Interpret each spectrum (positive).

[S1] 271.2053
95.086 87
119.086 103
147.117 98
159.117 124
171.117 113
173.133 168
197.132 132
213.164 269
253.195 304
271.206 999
[M+H-H2O]+ of Dehydroepiandrosterone (C19H28O2); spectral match. CC12CCC3C(CC=C4CC(O)CCC43C)C1CCC2=O. Retention time: 357 s.
Fragment ions: 95.086 C7H11+ | 119.086 C9H11+ | 147.117 C11H15+ | 159.117 C12H15+ | 171.117 C13H15+ | 173.133 C13H17+ | 197.132 C15H17+ | 213.164 C16H21+ | 253.195 C19H25+ | 271.206 C19H27O+ (precursor)

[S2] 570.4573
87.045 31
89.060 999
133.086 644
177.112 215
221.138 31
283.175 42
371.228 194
Ion C29H64NO9+, likely [M+NH4]+ of C29H60O9; structure open. Retention time: 441 s.
Fragment ions: 89.060 C4H9O2+ | 133.086 C6H13O3+ | 177.112 C8H17O4+ | 283.175 C12H27O7+ | 371.228 C16H35O9+
Candidates for C29H60O9 [M+NH4]+, with the chance of each: CCCCCCCCCCCC(C)OCCOCCOCCOCCOCCOCCOCCOCCO 26% | CCCCCCCCCCCCCOCCOCCOCCOCCOCCOCCOCCOCCO 14% | CCCCCCCCCCC(CC)OCCOCCOCCOCCOCCOCCOCCOCCO (in silico) 4% | CCCCCCC(CCCCCC)OCCOCCOCCOCCOCCOCCOCCOCCO (in silico) 3% | other 53%

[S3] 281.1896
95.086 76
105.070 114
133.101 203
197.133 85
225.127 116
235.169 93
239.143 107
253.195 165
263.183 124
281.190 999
The ion is C20H25O+. Retention time: 358 s.
Fragment ions: 95.086 C7H11+ | 105.070 C8H9+ | 133.101 C10H13+ | 197.133 C15H17+ | 225.127 C16H17O+ | 239.143 C17H19O+ | 253.195 C19H25+ | 281.190 C20H25O+ (precursor)

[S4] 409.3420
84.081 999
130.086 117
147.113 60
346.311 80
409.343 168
Ion C24H45N2O3+, likely [M+H]+ of C24H44N2O3; structure open. Retention time: 356 s.
Fragment ions: 84.081 C5H10N+ | 130.086 C6H12NO2+ | 147.113 C6H15N2O2+ | 346.311 C23H40NO+ | 409.343 C24H45N2O3+ (precursor)

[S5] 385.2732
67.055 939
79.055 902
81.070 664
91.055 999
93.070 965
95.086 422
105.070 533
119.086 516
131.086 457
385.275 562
The ion is C25H37O3+. Retention time: 356 s.
Fragment ions: 67.055 C5H7+ | 79.055 C6H7+ | 81.070 C6H9+ | 91.055 C7H7+ | 93.070 C7H9+ | 95.086 C7H11+ | 105.070 C8H9+ | 119.086 C9H11+ | 131.086 C10H11+ | 385.275 C25H37O3+ (precursor)

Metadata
Organism: Mus musculus
Mass spectrometer: Q Exactive
Preparation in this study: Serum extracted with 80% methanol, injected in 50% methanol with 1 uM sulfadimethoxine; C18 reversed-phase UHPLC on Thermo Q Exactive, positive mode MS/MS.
Study design: Serum from mice infected with lymphocytic choriomeningitis virus (LCMV) was profiled by untargeted LC-MS/MS. Runs include infected serum samples plus blanks, washes and standard mixes.
Treatment: LCMV infection (lymphocytic choriomeningitis virus)
Material: blood serum
Extract: 80% methanol
Method: C18 RP UHPLC, Q Exactive, positive mode
Dataset: Lab Serum Samples 11122019
Tags: Mouse, serum
Accession: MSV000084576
